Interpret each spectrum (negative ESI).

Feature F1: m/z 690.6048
mz=235.2069 int=123 [C16H27O-]
mz=261.2226 int=73 [C18H29O-]
mz=347.3325 int=93 [C24H43O-]
mz=364.3595 int=81 [C24H46NO-]
mz=365.3420 int=50 [C24H45O2-]
mz=388.3605 int=69 [C26H46NO-]
mz=390.3748 int=378 [C26H48NO-]
mz=391.3768 int=35
mz=406.3697 int=50 [C26H48NO2-]
mz=596.5773 int=35
mz=612.5726 int=32
mz=614.5887 int=45 [C41H76NO2- (C2H4O3 lost)]
mz=644.5994 int=999 [C42H78NO3- (CH2O2 lost)]
mz=645.6025 int=150
What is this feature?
The ion is C43H80NO5-. Confidence 1.00. Observed at 9.2 min. CE 28.

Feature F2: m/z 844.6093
mz=59.0141 int=383 [C2H3O2-]
mz=71.0131 int=227 [C3H3O2-]
mz=78.9587 int=325 [O3P-]
mz=89.0245 int=220 [C3H5O3-]
mz=101.0247 int=170 [C4H5O3-]
mz=113.0247 int=88 [C5H5O3-]
mz=119.0352 int=58 [C4H7O4-]
mz=152.9961 int=480 [C3H6O5P-]
mz=168.0432 int=45 [C4H11NO4P-]
mz=280.2667 int=57
mz=281.2487 int=331 [C18H33O2-]
mz=300.9583 int=46
mz=339.3274 int=999 [C22H43O2-]
mz=340.3318 int=86
mz=475.3193 int=119 [C25H48O6P-]
mz=493.3303 int=67 [C25H50O7P-]
mz=618.5839 int=103 [C40H76NO3-]
mz=757.5767 int=159 [C43H82O8P- (C3H5NO2 lost)]
mz=784.6465 int=52
mz=798.6478 int=754
mz=799.6498 int=143
mz=844.6090 int=486 [precursor]
Identity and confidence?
Level 3: PS 18:1_22:0 | C46H88NO10P | [M-H]-. Chain lengths come from the fragments; sn-positions and double-bond positions are open. Observed at 9.2 min. CE 28.

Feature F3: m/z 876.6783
mz=71.0131 int=280 [C3H3O2-]
mz=78.9586 int=38
mz=89.0245 int=274 [C3H5O3-]
mz=101.0248 int=208 [C4H5O3-]
mz=113.0243 int=104 [C5H5O3-]
mz=119.0352 int=107 [C4H7O4-]
mz=168.0429 int=46
mz=323.3335 int=112 [C22H43O-]
mz=369.3365 int=70 [C23H45O3-]
mz=424.3812 int=348 [C26H50NO3-]
mz=425.3824 int=41
mz=668.6215 int=38
mz=830.6746 int=999 [C47H92NO10- (CH2O2 lost)]
mz=831.6787 int=143
Best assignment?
The ion is C48H94NO12-. Confidence 0.91. Observed at 9.2 min. CE 28.

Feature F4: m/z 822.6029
mz=59.0139 int=33
mz=78.9587 int=639 [O3P-]
mz=140.0120 int=63 [C2H7NO4P-]
mz=168.0435 int=563 [C4H11NO4P-]
mz=169.0464 int=34
mz=196.0383 int=45 [C5H11NO5P-]
mz=259.2428 int=51 [C19H31-]
mz=300.9467 int=55
mz=300.9871 int=37
mz=303.1964 int=47 [C19H27O3-]
mz=303.2336 int=715 [C20H31O2-]
mz=304.2361 int=83
mz=339.3273 int=490 [C22H43O2-]
mz=340.3322 int=39
mz=771.4896 int=35
mz=771.6382 int=295
mz=772.4812 int=48
mz=772.6434 int=999
mz=773.6456 int=79
mz=822.6036 int=534 [precursor]
Annotation?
Head-group and chain ions give phosphatidylethanolamine: PE 20:4_22:0, C47H86NO8P, [M-H]-. Chain lengths come from the fragments; sn-positions and double-bond positions are open. Observed at 9.2 min. CE 28.

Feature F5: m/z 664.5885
mz=237.2225 int=87 [C16H29O-]
mz=263.2372 int=56
mz=319.3020 int=73 [C22H39O-]
mz=336.3288 int=67 [C22H42NO-]
mz=337.3111 int=46 [C22H41O2-]
mz=362.3439 int=308 [C24H44NO-]
mz=378.3382 int=43 [C24H44NO2-]
mz=390.3730 int=52 [C26H48NO-]
mz=570.5620 int=32
mz=588.5679 int=52
mz=618.5835 int=999 [C40H76NO3- (CH2O2 lost)]
mz=619.5872 int=148
mz=664.5886 int=71 [precursor]
What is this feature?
The ion is C41H78NO5-. Likely class: Sphingolipids. Confidence 1.00. Observed at 9.2 min. CE 28.

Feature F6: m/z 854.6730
mz=71.0131 int=326 [C3H3O2-]
mz=85.0294 int=39
mz=89.0246 int=223 [C3H5O3-]
mz=101.0247 int=226 [C4H5O3-]
mz=113.0248 int=111 [C5H5O3-]
mz=119.0353 int=90 [C4H7O4-]
mz=237.2227 int=35
mz=263.2383 int=30
mz=365.3411 int=45
mz=390.3748 int=124 [C26H48NO-]
mz=646.6148 int=146 [C42H80NO3-]
mz=647.6165 int=31
mz=794.5626 int=30
mz=808.6688 int=999 [C48H90NO8- (CH2O2 lost)]
mz=809.6719 int=199
What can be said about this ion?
The ion is C49H92NO10-. Confidence 1.00. Observed at 9.2 min. CE 28.

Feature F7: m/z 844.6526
mz=59.0141 int=487 [C2H3O2-]
mz=71.0131 int=330 [C3H3O2-]
mz=78.9587 int=213
mz=89.0246 int=257 [C3H5O3-]
mz=101.0247 int=233 [C4H5O3-]
mz=113.0247 int=91 [C5H5O3-]
mz=119.0351 int=68 [C4H7O4-]
mz=152.9961 int=230
mz=168.0436 int=53
mz=280.2651 int=67 [C18H34NO-]
mz=281.2486 int=157 [C18H33O2-]
mz=309.3169 int=54 [C21H41O-]
mz=339.3276 int=509 [C22H43O2-]
mz=340.3310 int=57
mz=380.3535 int=33
mz=475.3198 int=59
mz=618.5828 int=153 [C40H76NO3-]
mz=757.5750 int=87
mz=784.6324 int=38
mz=785.6534 int=49 [C46H89O9- (CHNO2 lost)]
mz=798.6484 int=999 [C46H88NO9- (CH2O2 lost)]
mz=799.6508 int=224
What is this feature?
The ion is C47H90NO11-. Confidence 0.93. Observed at 9.2 min. CE 28.

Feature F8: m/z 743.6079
mz=78.9587 int=743 [O3P-]
mz=140.0122 int=999 [C2H7NO4P-]
mz=279.2333 int=51 [C18H31O2-]
mz=280.2353 int=45
mz=281.2495 int=102 [C18H33O2-]
mz=283.2648 int=32
mz=295.2653 int=34
mz=300.9776 int=39
mz=743.6091 int=942 [precursor]
Which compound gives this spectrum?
Ion C42H84N2O6P-, likely [M-H]- of C42H85N2O6P; structure open. Likely class: Organic phosphoric acids and derivatives. Confidence 0.94. Observed at 9.2 min. CE 28.

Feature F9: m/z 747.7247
mz=59.0139 int=5 [C2H3O2-]
mz=78.9585 int=10
mz=83.0802 int=26
mz=83.0865 int=13 [C6H11-]
mz=168.0434 int=7
mz=186.9245 int=8
mz=186.9437 int=8
mz=283.2652 int=45 [C18H35O2-]
mz=284.2679 int=30
mz=300.9789 int=8
mz=685.7247 int=41 [C48H93O- (CH2O3 lost)]
mz=686.7227 int=6
mz=687.5477 int=9
mz=687.6627 int=6
mz=729.7150 int=126 [C49H93O3- (H2O lost)]
mz=730.7208 int=22
mz=747.7245 int=999 [precursor]
What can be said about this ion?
Ion C49H95O4-, likely [M-H]- of C49H96O4; structure open. Likely class: Fatty Acyls. Confidence 0.93. Observed at 9.3 min. CE 28.
Structure candidates for C49H96O4 [M-H]-, most likely first: 0.18 nonatetracontanedioic acid, O=C(O)CCCCCCCCCCCCCCCCCCCCCCCCCCCCCCCCCCCCCCCCCCCCCCCC(=O)O; 0.15 2,2-bis(18-methylnonadecyl)nonanedioic acid, CC(C)CCCCCCCCCCCCCCCCCC(CCCCCCCCCCCCCCCCCC(C)C)(CCCCCCC(=O)O)C(=O)O; 0.67 something else

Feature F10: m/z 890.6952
mz=71.0131 int=238 [C3H3O2-]
mz=89.0246 int=217 [C3H5O3-]
mz=101.0247 int=184 [C4H5O3-]
mz=113.0248 int=105 [C5H5O3-]
mz=119.0352 int=93 [C4H7O4-]
mz=337.3492 int=98 [C23H45O-]
mz=383.3542 int=54 [C24H47O3-]
mz=438.3954 int=319 [C27H52NO3-]
mz=439.3987 int=39
mz=682.6351 int=42 [C42H84NO5-]
mz=844.6899 int=999 [C48H94NO10- (CH2O2 lost)]
mz=845.6937 int=203
Annotation?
The ion is C49H96NO12-. Confidence 0.97. Observed at 9.3 min. CE 28.

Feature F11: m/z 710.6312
mz=255.2335 int=68 [C16H31O2-]
mz=267.2331 int=235 [C17H31O2-]
mz=364.3591 int=112 [C24H46NO-]
mz=365.3428 int=200 [C24H45O2-]
mz=390.3750 int=72 [C26H48NO-]
mz=406.3697 int=129 [C26H48NO2-]
mz=408.3855 int=320 [C26H50NO2-]
mz=409.3894 int=35
mz=420.3853 int=216 [C27H50NO2-]
mz=628.6042 int=36
mz=664.6254 int=999 [C42H82NO4- (CH2O2 lost)]
mz=665.6295 int=194
Best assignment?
The ion is C43H84NO6-. Likely class: Sphingolipids. Confidence 1.00. Observed at 9.3 min. CE 28.

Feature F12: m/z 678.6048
mz=223.2071 int=83 [C15H27O-]
mz=249.2227 int=57 [C17H29O-]
mz=347.3327 int=67 [C24H43O-]
mz=364.3593 int=60 [C24H46NO-]
mz=365.3426 int=40 [C24H45O2-]
mz=376.3592 int=75 [C25H46NO-]
mz=378.3752 int=49 [C25H48NO-]
mz=390.3751 int=287 [C26H48NO-]
mz=406.3699 int=38
mz=600.5733 int=32
mz=602.5885 int=49 [C40H76NO2- (C2H4O3 lost)]
mz=632.5991 int=999 [C41H78NO3- (CH2O2 lost)]
mz=633.6025 int=168
mz=678.5992 int=74 [precursor]
What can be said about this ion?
The ion is C42H80NO5-. Likely class: Sphingolipids. Confidence 1.00. Observed at 9.3 min. CE 28.

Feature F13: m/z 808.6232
mz=59.0140 int=62 [C2H3O2-]
mz=78.9583 int=55 [O3P-]
mz=140.0123 int=59 [C2H7NO4P-]
mz=205.1960 int=32
mz=259.2430 int=103 [C19H31-]
mz=279.2333 int=374 [C18H31O2-]
mz=281.2497 int=38
mz=300.9656 int=74
mz=303.2339 int=999 [C20H31O2-]
mz=304.2364 int=90
mz=331.2628 int=54
mz=361.3120 int=90 [C24H41O2-]
mz=363.3274 int=45 [C24H43O2-]
mz=504.3838 int=57 [C27H55NO5P-]
mz=522.3953 int=162 [C27H57NO6P-]
mz=808.6234 int=778 [precursor]
What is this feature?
Ion C47H87NO7P-, likely [M-H]- of C47H88NO7P; structure open. Likely class: Glycerophospholipids. Confidence 0.92. Observed at 9.3 min. CE 28.

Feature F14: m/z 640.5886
mz=265.2540 int=74 [C18H33O-]
mz=267.2689 int=46 [C18H35O-]
mz=283.2630 int=37
mz=300.9527 int=32
mz=308.2969 int=289 [C20H38NO-]
mz=324.2924 int=47 [C20H38NO2-]
mz=336.3274 int=39
mz=546.5659 int=61
mz=562.5569 int=64 [C37H72NO2- (C2H6O3 lost)]
mz=594.5838 int=999 [C38H76NO3- (CH2O2 lost)]
mz=595.5875 int=135
mz=640.5926 int=118 [precursor]
Which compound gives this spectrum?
The ion is C39H78NO5-. Likely class: Sphingolipids. Confidence 1.00. Observed at 9.3 min. CE 28.

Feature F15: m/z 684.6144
mz=255.2332 int=58 [C16H31O2-]
mz=267.2332 int=220 [C17H31O2-]
mz=338.3439 int=113 [C22H44NO-]
mz=339.3268 int=169 [C22H43O2-]
mz=364.3596 int=64 [C24H46NO-]
mz=380.3543 int=99 [C24H46NO2-]
mz=382.3702 int=296 [C24H48NO2-]
mz=394.3695 int=214 [C25H48NO2-]
mz=602.5886 int=43 [C40H76NO2- (CH6O4 lost)]
mz=638.6101 int=999 [C40H80NO4- (CH2O2 lost)]
mz=639.6129 int=185
Identity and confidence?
The ion is C41H82NO6-. Likely class: Sphingolipids. Confidence 1.00. Observed at 9.3 min. CE 28.

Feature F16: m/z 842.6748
mz=59.0141 int=448 [C2H3O2-]
mz=71.0131 int=322 [C3H3O2-]
mz=85.0296 int=46 [C4H5O2-]
mz=89.0246 int=227 [C3H5O3-]
mz=101.0247 int=216 [C4H5O3-]
mz=113.0248 int=121 [C5H5O3-]
mz=119.0355 int=85 [C4H7O4-]
mz=237.2221 int=41 [C16H29O-]
mz=263.2389 int=31
mz=335.3318 int=38
mz=352.3591 int=39
mz=353.3446 int=43 [C23H45O2-]
mz=378.3751 int=130 [C25H48NO-]
mz=634.6154 int=191 [C41H80NO3-]
mz=635.6169 int=32
mz=796.6693 int=999 [C47H90NO8- (CH2O2 lost)]
mz=797.6716 int=205
Identity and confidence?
The ion is C48H92NO10-. Confidence 1.00. Observed at 9.3 min. CE 28.

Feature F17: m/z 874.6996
mz=71.0131 int=373 [C3H3O2-]
mz=78.9587 int=141
mz=85.0293 int=40 [C4H5O2-]
mz=89.0246 int=286 [C3H5O3-]
mz=101.0247 int=252 [C4H5O3-]
mz=113.0249 int=119 [C5H5O3-]
mz=119.0354 int=137 [C4H7O4-]
mz=152.9960 int=79
mz=168.0435 int=108 [C8H8O4-•]
mz=267.2328 int=38
mz=281.2475 int=38
mz=367.3591 int=165 [C24H47O2-]
mz=368.3616 int=104
mz=369.3669 int=49
mz=394.3690 int=36
mz=410.4005 int=56 [C26H52NO2-]
mz=422.4010 int=178 [C27H52NO2-]
mz=666.6430 int=81 [C42H84NO4-]
mz=814.6765 int=63 [C47H92NO9- (C2H4O2 lost)]
mz=815.6614 int=98 [C47H91O10- (C2H5NO lost)]
mz=828.6949 int=999 [C48H94NO9- (CH2O2 lost)]
mz=829.6962 int=227
Which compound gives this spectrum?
The ion is C49H96NO11-. Confidence 0.97. Observed at 9.3 min. CE 28.

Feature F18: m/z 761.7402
mz=59.0141 int=17 [C2H3O2-]
mz=78.9588 int=12
mz=129.0190 int=10 [C5H5O4-]
mz=140.0117 int=17
mz=166.0179 int=11
mz=217.2319 int=11
mz=255.2334 int=138 [C16H31O2-]
mz=256.2369 int=8
mz=274.7733 int=8
mz=281.2495 int=10 [C18H33O2-]
mz=282.2552 int=16
mz=283.2458 int=30
mz=310.2853 int=9
mz=327.2344 int=68
mz=452.2780 int=12
mz=675.6667 int=10 [C45H87O3- (C5H10O lost)]
mz=699.7416 int=76 [C49H95O- (CH2O3 lost)]
mz=700.7432 int=18
mz=715.7141 int=11
mz=743.7313 int=118 [C50H95O3- (H2O lost)]
mz=744.7321 int=17
mz=761.7417 int=999 [precursor]
Identity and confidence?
Ion C50H97O4-, likely [M-H]- of C50H98O4; structure open. Likely class: Fatty Acyls. Confidence 0.94. Observed at 9.3 min. CE 28.

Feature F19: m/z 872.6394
mz=78.9587 int=324 [O3P-]
mz=96.9697 int=45 [H2O4P-]
mz=152.9962 int=443 [C3H6O5P-]
mz=168.0435 int=33
mz=279.2335 int=37
mz=281.2492 int=336 [C18H33O2-]
mz=367.3589 int=999 [C24H47O2-]
mz=368.3622 int=77
mz=503.3517 int=112 [C27H52O6P-]
mz=521.3623 int=49 [C27H54O7P-]
mz=785.6075 int=167 [C45H86O8P- (C3H5NO2 lost)]
mz=812.6714 int=68
mz=826.6795 int=75
mz=872.6423 int=507 [precursor]
What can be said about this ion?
Head-group and chain ions give phosphatidylserine: PS 18:1_24:0, C48H92NO10P, [M-H]-. Double-bond positions are not determined. Observed at 9.3 min. CE 28.

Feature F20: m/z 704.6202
mz=217.2295 int=89
mz=300.9679 int=66
mz=390.3766 int=95
mz=402.3759 int=103 [C27H48NO-]
mz=404.3910 int=214 [C27H50NO-]
mz=565.4637 int=63
mz=658.6156 int=999 [C43H80NO3- (CH2O2 lost)]
mz=658.7358 int=70
mz=659.6221 int=168 [C43H81NO3-•]
Which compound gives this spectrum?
The ion is C44H82NO5-. Likely class: Sphingolipids. Confidence 1.00. Observed at 9.3 min. CE 28.

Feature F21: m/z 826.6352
mz=59.0141 int=999 [C2H3O2-]
mz=71.0131 int=577 [C3H3O2-]
mz=78.9588 int=164 [O3P-]
mz=89.0246 int=421 [C3H5O3-]
mz=101.0248 int=385 [C4H5O3-]
mz=113.0246 int=190 [C5H5O3-]
mz=119.0353 int=105 [C4H7O4-]
mz=168.0439 int=98 [C4H11NO4P-]
mz=255.2341 int=140 [C16H31O2-]
mz=279.2327 int=149 [C18H31O2-]
mz=280.2658 int=109 [C18H34NO-]
mz=281.2489 int=809 [C18H33O2-]
mz=300.9560 int=114
mz=303.2342 int=209 [C20H31O2-]
mz=309.2817 int=119 [C20H37O2-]
mz=335.2961 int=222 [C22H39O2-]
mz=337.3128 int=192 [C22H41O2-]
mz=337.3513 int=104
mz=363.3259 int=180 [C24H43O2-]
mz=365.3431 int=760 [C24H45O2-]
mz=646.6168 int=241 [C42H80NO3-]
mz=766.5446 int=196
What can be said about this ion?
[M-H]- of PE 18:1_24:1, C47H90NO8P (rule-based lipid annotation). Chain lengths come from the fragments; sn-positions and double-bond positions are open. Observed at 9.4 min. CE 28.

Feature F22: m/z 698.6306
mz=217.2234 int=33
mz=255.2337 int=61 [C16H31O2-]
mz=267.2332 int=263 [C17H31O2-]
mz=352.3606 int=118
mz=353.3423 int=189 [C23H45O2-]
mz=378.3752 int=69 [C25H48NO-]
mz=394.3686 int=114 [C25H48NO2-]
mz=396.3859 int=328 [C25H50NO2-]
mz=408.3862 int=262 [C26H50NO2-]
mz=409.3899 int=32
mz=616.6069 int=41 [C41H78NO2- (CH6O4 lost)]
mz=652.6258 int=999 [C41H82NO4- (CH2O2 lost)]
mz=653.6308 int=145
Identity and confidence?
The ion is C42H84NO6-. Likely class: Sphingolipids. Confidence 1.00. Observed at 9.4 min. CE 28.

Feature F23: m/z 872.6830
mz=71.0131 int=306 [C3H3O2-]
mz=78.9588 int=108
mz=89.0246 int=220 [C3H5O3-]
mz=101.0247 int=213 [C4H5O3-]
mz=113.0249 int=93 [C5H5O3-]
mz=119.0354 int=68 [C4H7O4-]
mz=152.9959 int=98
mz=168.0428 int=33
mz=280.2643 int=58 [C18H34NO-]
mz=281.2473 int=73
mz=300.9698 int=69
mz=337.3477 int=68 [C23H45O-]
mz=367.3590 int=247 [C24H47O2-]
mz=408.3835 int=37
mz=646.6158 int=130 [C42H80NO3-]
mz=664.6210 int=30
mz=813.6855 int=74 [C48H93O9- (CHNO2 lost)]
mz=826.6798 int=999 [C48H92NO9- (CH2O2 lost)]
mz=827.6813 int=193
Identity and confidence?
The ion is C49H94NO11-. Confidence 0.98. Observed at 9.4 min. CE 28.

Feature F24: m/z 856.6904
mz=71.0131 int=324 [C3H3O2-]
mz=85.0295 int=42 [C4H5O2-]
mz=89.0246 int=238 [C3H5O3-]
mz=90.0761 int=30
mz=101.0247 int=248 [C4H5O3-]
mz=113.0248 int=122 [C5H5O3-]
mz=119.0354 int=79 [C4H7O4-]
mz=349.3485 int=30
mz=367.3586 int=37
mz=392.3908 int=110 [C26H50NO-]
mz=648.6306 int=143 [C42H82NO3-]
mz=810.6849 int=999 [C48H92NO8- (CH2O2 lost)]
mz=811.6873 int=179
Best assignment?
The ion is C49H94NO10-. Confidence 0.99. Observed at 9.4 min. CE 28.

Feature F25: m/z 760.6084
mz=68.9949 int=453
mz=112.9860 int=999 [C2H2NaO4-]
Which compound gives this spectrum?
The ion is C44H83NNaO7-. This ion alone may not settle the call. Confidence 0.97. Observed at 9.4 min. CE 28.

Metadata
Sample origin: Mus musculus
Acquired on: Thermo Q Exactive HF hybrid Orbitrap
Study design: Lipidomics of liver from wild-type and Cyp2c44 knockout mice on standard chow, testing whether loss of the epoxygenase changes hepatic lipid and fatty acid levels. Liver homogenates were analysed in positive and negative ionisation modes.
Medium: standard chow diet
Material: liver
Study: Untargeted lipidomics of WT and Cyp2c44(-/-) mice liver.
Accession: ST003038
